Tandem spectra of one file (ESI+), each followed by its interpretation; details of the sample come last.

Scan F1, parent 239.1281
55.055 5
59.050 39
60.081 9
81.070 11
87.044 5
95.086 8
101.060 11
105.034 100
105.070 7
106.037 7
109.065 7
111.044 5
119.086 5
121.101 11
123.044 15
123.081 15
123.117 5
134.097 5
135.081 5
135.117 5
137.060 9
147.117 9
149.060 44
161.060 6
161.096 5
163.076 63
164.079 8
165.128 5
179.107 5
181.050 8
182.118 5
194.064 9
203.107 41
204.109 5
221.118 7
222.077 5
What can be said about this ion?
Tentative composition C13H19O4+. Elutes at 2.9 min.
Peak formulas, by exact mass: 55.055: C4H7+ | 59.050: C3H7O+ | 81.070: C6H9+ | 87.044: C4H7O2+ | 95.086: C7H11+ | 101.060: C5H9O2+ | 105.034: C7H5O+ | 105.070: C8H9+ | 109.065: C7H9O+ | 111.044: C6H7O2+ | 119.086: C9H11+ | 121.101: C9H13+ | 123.044: C7H7O2+ | 123.081: C8H11O+ | 123.117: C9H15+ | 135.081: C9H11O+ | 135.117: C10H15+ | 137.060: C8H9O2+ | 147.117: C11H15+ (C2H4O4 lost) | 149.060: C9H9O2+ (C4H10O2 lost) | 161.060: C10H9O2+ (C3H10O2 lost) | 161.096: C11H13O+ (C2H6O3 lost) | 163.076: C10H11O2+ (C3H8O2 lost) | 165.128: C11H17O+ (C2H2O3 lost) | 179.107: C11H15O2+ (C2H4O2 lost) | 181.050: C9H9O4+ (C4H10 lost) | 203.107: C13H15O2+ (2 H2O lost) | 221.118: C13H17O3+ (H2O lost)

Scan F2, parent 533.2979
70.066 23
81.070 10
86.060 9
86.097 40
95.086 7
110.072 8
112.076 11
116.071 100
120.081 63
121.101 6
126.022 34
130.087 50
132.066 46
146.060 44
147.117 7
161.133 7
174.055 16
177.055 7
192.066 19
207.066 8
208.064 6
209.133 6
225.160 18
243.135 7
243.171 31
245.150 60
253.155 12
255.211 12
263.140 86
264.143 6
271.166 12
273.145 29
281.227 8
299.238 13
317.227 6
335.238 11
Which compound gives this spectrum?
C27H41N4O7+; most likely C27H40N4O7 as [M+H]+. No structure assigned. Elutes at 2.9 min.
Peak formulas, by exact mass: 70.066: C4H8N+ | 81.070: C6H9+ | 86.060: C4H8NO+ | 86.097: C5H12N+ | 95.086: C7H11+ | 110.072: C5H8N3+ | 112.076: C6H10NO+ | 116.071: C5H10NO2+ | 120.081: C8H10N+ | 121.101: C9H13+ | 130.087: C6H12NO2+ | 132.066: C5H10NO3+ | 146.060: C9H8NO+ | 147.117: C11H15+ | 161.133: C12H17+ | 174.055: C10H8NO2+ | 177.055: C10H9O3+ | 192.066: C10H10NO3+ | 207.066: C11H11O4+ | 209.133: C16H17+ | 225.160: C12H21N2O2+ | 243.135: C11H19N2O4+ | 243.171: C12H23N2O3+ | 245.150: C11H21N2O4+ | 253.155: C13H21N2O3+ | 255.211: C19H27+ | 263.140: C14H19N2O3+ | 271.166: C13H23N2O4+ | 273.145: C12H21N2O5+ | 281.227: C21H29+ | 299.238: C21H31O+ | 317.227: C24H29+ | 335.238: C24H31O+

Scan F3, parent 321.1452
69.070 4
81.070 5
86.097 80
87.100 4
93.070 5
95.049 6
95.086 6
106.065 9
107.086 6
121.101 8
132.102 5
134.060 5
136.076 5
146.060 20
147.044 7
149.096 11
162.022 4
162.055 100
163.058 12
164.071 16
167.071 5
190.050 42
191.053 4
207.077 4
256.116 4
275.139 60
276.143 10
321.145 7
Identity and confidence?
C16H21N2O5+; most likely C16H20N2O5 as [M+H]+. No structure assigned. Elutes at 2.9 min.
Peak formulas, by exact mass: 69.070: C5H9+ | 81.070: C6H9+ | 86.097: C5H12N+ | 93.070: C7H9+ | 95.049: C6H7O+ | 95.086: C7H11+ | 106.065: C7H8N+ | 107.086: C8H11+ | 121.101: C9H13+ | 132.102: C6H14NO2+ | 134.060: C8H8NO+ | 136.076: C8H10NO+ | 146.060: C9H8NO+ | 147.044: C9H7O2+ | 149.096: C10H13O+ | 162.055: C9H8NO2+ | 164.071: C9H10NO2+ | 167.071: C9H11O3+ | 190.050: C10H8NO3+ | 207.077: C10H11N2O3+ | 275.139: C15H19N2O3+ (CH2O2 lost) | 321.145: C16H21N2O5+ (precursor)

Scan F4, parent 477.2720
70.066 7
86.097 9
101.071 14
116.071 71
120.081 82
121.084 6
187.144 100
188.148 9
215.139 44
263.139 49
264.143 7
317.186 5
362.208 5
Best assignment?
C24H37N4O6+; most likely C24H36N4O6 as [M+H]+. No structure assigned. Likely class: Polypeptides. Elutes at 2.9 min.
Candidates for C24H36N4O6 [M+H]+, with the chance of each: 0.19 CCC(C)C(NC(=O)C(N)C(C)O)C(=O)NC(Cc1ccccc1)C(=O)N1CCCC1C(=O)O (in silico) | 0.03 CC(C)CC(NC(=O)C(N)C(C)O)C(=O)NC(Cc1ccccc1)C(=O)N1CCCC1C(=O)O (in silico) | 0.78 something else
Peak formulas, by exact mass: 70.066: C4H8N+ | 86.097: C5H12N+ | 101.071: C4H9N2O+ | 116.071: C5H10NO2+ | 120.081: C8H10N+ | 187.144: C9H19N2O2+ | 215.139: C10H19N2O3+ | 263.139: C14H19N2O3+ | 317.186: C18H25N2O3+ | 362.208: C19H28N3O4+

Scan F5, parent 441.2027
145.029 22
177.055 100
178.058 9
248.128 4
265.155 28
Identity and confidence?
Level 2: Diferuloyl putrescine | C24H28N2O6 | [M+H]+ | COc1cc(C=CC(=O)NCCCCNC(=O)C=Cc2ccc(O)c(OC)c2)ccc1O. Elutes at 3.0 min.
Peak formulas, by exact mass: 145.029: C9H5O2+ | 177.055: C10H9O3+ feruloyl acylium | 248.128: C14H18NO3+ | 265.155: C14H21N2O3+

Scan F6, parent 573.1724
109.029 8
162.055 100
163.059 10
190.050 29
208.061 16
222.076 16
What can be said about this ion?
Not annotated. Elutes at 3.0 min.

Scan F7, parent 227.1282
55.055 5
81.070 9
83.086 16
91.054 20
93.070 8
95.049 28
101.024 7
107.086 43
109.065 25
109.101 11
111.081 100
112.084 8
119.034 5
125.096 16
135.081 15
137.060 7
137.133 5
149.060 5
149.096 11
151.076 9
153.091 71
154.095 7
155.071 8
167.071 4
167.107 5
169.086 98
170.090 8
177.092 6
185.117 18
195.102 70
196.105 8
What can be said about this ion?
C12H19O4+; most likely C12H18O4 as [M+H]+. No structure assigned. Likely class: Keto acids and derivatives. Elutes at 3.0 min.
Peak formulas, by exact mass: 55.055: C4H7+ | 81.070: C6H9+ | 83.086: C6H11+ | 91.054: C7H7+ | 93.070: C7H9+ | 95.049: C6H7O+ | 101.024: C4H5O3+ | 107.086: C8H11+ | 109.065: C7H9O+ | 109.101: C8H13+ | 111.081: C7H11O+ | 119.034: C4H7O4+ | 125.096: C8H13O+ | 135.081: C9H11O+ (C3H8O3 lost) | 137.060: C8H9O2+ (C4H10O2 lost) | 137.133: C10H17+ (C2H2O4 lost) | 149.060: C9H9O2+ (C3H10O2 lost) | 149.096: C10H13O+ (C2H6O3 lost) | 151.076: C9H11O2+ (C3H8O2 lost) | 153.091: C9H13O2+ (C3H6O2 lost) | 155.071: C8H11O3+ (C4H8O lost) | 167.071: C9H11O3+ (C3H8O lost) | 167.107: C10H15O2+ (C2H4O2 lost) | 169.086: C9H13O3+ (C3H6O lost) | 177.092: C11H13O2+ (CH6O2 lost) | 185.117: C10H17O3+ (C2H2O lost) | 195.102: C11H15O3+ (CH4O lost)

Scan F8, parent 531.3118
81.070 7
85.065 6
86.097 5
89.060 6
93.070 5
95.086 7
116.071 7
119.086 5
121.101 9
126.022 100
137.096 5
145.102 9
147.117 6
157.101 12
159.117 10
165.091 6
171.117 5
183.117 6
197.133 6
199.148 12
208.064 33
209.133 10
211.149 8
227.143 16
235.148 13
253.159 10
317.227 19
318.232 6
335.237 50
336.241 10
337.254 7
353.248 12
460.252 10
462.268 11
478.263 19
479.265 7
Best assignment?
C26H47N2O7S+; most likely C26H43NO7S as [M+NH4]+. No structure assigned. Likely class: Steroids and steroid derivatives. Elutes at 3.0 min.
Candidates for C26H43NO7S [M+NH4]+, with the chance of each: 0.17 7-oxo-taurodeoxycholate, CC(CCC(=O)NCCS(=O)(=O)O)C1CCC2C3C(=O)CC4CC(O)CCC4(C)C3CC(O)C12C | 0.09 CC(CCC(=O)NCCS(=O)(=O)O)C1CCC2C3C(=O)C(O)C4CC(O)CCC4(C)C3CCC12C (in silico) | 0.74 something else
Peak formulas, by exact mass: 81.070: C6H9+ | 85.065: C5H9O+ | 86.097: C5H12N+ | 93.070: C7H9+ | 95.086: C7H11+ | 116.071: C5H10NO2+ | 119.086: C9H11+ | 121.101: C9H13+ | 126.022: C2H8NO3S+ | 137.096: C9H13O+ | 145.102: C11H13+ | 147.117: C11H15+ | 157.101: C12H13+ | 159.117: C12H15+ | 165.091: C10H13O2+ | 171.117: C13H15+ | 183.117: C14H15+ | 197.133: C15H17+ | 199.148: C15H19+ | 208.064: C7H14NO4S+ | 211.149: C16H19+ | 227.143: C16H19O+ | 337.254: C24H33O+ | 460.252: C26H38NO4S+ (H9NO3 lost) | 478.263: C26H40NO5S+ (2 H2O + NH3 lost)

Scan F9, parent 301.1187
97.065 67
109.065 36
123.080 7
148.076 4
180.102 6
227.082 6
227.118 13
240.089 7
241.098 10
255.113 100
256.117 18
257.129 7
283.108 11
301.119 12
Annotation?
The ion is C16H17N2O4+. Elutes at 3.1 min.
Peak formulas, by exact mass: 97.065: C6H9O+ | 109.065: C7H9O+ | 123.080: C8H11O+ | 148.076: C9H10NO+ | 180.102: C10H14NO2+ | 227.082: C13H11N2O2+ (C3H6O2 lost) | 227.118: C14H15N2O+ (C2H2O3 lost) | 241.098: C14H13N2O2+ (C2H4O2 lost) | 255.113: C15H15N2O2+ (CH2O2 lost) | 257.129: C15H17N2O2+ (CO2 lost) | 283.108: C16H15N2O3+ (H2O lost) | 301.119: C16H17N2O4+ (precursor)

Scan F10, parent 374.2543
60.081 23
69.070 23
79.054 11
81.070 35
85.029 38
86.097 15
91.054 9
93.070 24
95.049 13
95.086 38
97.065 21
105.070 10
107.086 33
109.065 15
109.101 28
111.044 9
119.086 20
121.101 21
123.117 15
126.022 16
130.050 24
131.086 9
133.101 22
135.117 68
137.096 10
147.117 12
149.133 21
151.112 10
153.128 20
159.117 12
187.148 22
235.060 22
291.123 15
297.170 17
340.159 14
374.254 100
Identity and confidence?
Level 3: CAR 12:1;O2 | C19H35NO6 | [M+H]+. Elutes at 3.1 min.
Peak formulas, by exact mass: 60.081: C3H10N+ | 69.070: C5H9+ | 79.054: C6H7+ | 81.070: C6H9+ | 85.029: C4H5O2+ | 86.097: C5H12N+ | 91.054: C7H7+ | 93.070: C7H9+ | 95.049: C6H7O+ | 95.086: C7H11+ | 97.065: C6H9O+ | 105.070: C8H9+ | 107.086: C8H11+ | 109.065: C7H9O+ | 109.101: C8H13+ | 111.044: C6H7O2+ | 119.086: C9H11+ | 121.101: C9H13+ | 123.117: C9H15+ | 130.050: C5H8NO3+ | 131.086: C10H11+ | 133.101: C10H13+ | 135.117: C10H15+ | 137.096: C9H13O+ | 147.117: C11H15+ | 149.133: C11H17+ | 151.112: C10H15O+ | 153.128: C10H17O+ | 159.117: C12H15+ | 187.148: C14H19+ | 297.170: C16H25O5+ (C3H11NO lost) | 374.254: C19H36NO6+ (precursor)

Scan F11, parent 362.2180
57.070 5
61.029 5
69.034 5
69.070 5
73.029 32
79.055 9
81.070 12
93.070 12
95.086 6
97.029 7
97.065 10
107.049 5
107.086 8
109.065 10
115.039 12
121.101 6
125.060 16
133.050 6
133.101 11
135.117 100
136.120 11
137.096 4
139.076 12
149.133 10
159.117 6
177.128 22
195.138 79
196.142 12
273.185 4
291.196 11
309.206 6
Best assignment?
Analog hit: 2-[2-[(Z)-pent-2-enyl]-3-[3,4,5-trihydroxy-6-(hydroxymethyl)oxan-2-yl]oxycyclopentyl]acetic acid | CCC=CCC1C(CC(=O)O)CCC1OC1OC(CO)C(O)C(O)C1O | [M+NH4]+ | delta -30.0106 | -CH2O. Likely C17H28O7, observed as [M+NH4]+. Treat the relationship as a lead only. Elutes at 3.1 min.
Peak formulas, by exact mass: 57.070: C4H9+ | 61.029: C2H5O2+ | 69.034: C4H5O+ | 69.070: C5H9+ | 79.055: C6H7+ | 81.070: C6H9+ | 93.070: C7H9+ | 95.086: C7H11+ | 97.029: C5H5O2+ | 97.065: C6H9O+ | 107.049: C7H7O+ | 107.086: C8H11+ | 109.065: C7H9O+ | 115.039: C5H7O3+ | 121.101: C9H13+ | 125.060: C7H9O2+ | 133.101: C10H13+ | 135.117: C10H15+ | 139.076: C8H11O2+ | 149.133: C11H17+ | 159.117: C12H15+ | 177.128: C12H17O+ | 195.138: C12H19O2+

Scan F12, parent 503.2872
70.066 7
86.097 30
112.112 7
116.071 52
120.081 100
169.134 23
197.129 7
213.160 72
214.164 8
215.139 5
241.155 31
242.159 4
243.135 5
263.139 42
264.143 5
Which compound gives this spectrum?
C26H39N4O6+; most likely C26H38N4O6 as [M+H]+. No structure assigned. Elutes at 3.1 min.
Peak formulas, by exact mass: 70.066: C4H8N+ | 86.097: C5H12N+ | 112.112: C7H14N+ | 116.071: C5H10NO2+ | 120.081: C8H10N+ | 169.134: C9H17N2O+ | 197.129: C10H17N2O2+ | 213.160: C11H21N2O2+ | 215.139: C10H19N2O3+ | 241.155: C12H21N2O3+ | 243.135: C11H19N2O4+ | 263.139: C14H19N2O3+

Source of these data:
Sample origin: Mus musculus
Instrument: Q Exactive
Study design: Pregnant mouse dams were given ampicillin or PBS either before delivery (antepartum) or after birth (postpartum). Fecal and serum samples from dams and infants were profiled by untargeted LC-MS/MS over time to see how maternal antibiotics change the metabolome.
Method: C18 positive mode DDA Q Exactive
Material: feces
Data set: Maternal Infant Mouse Antibiotics
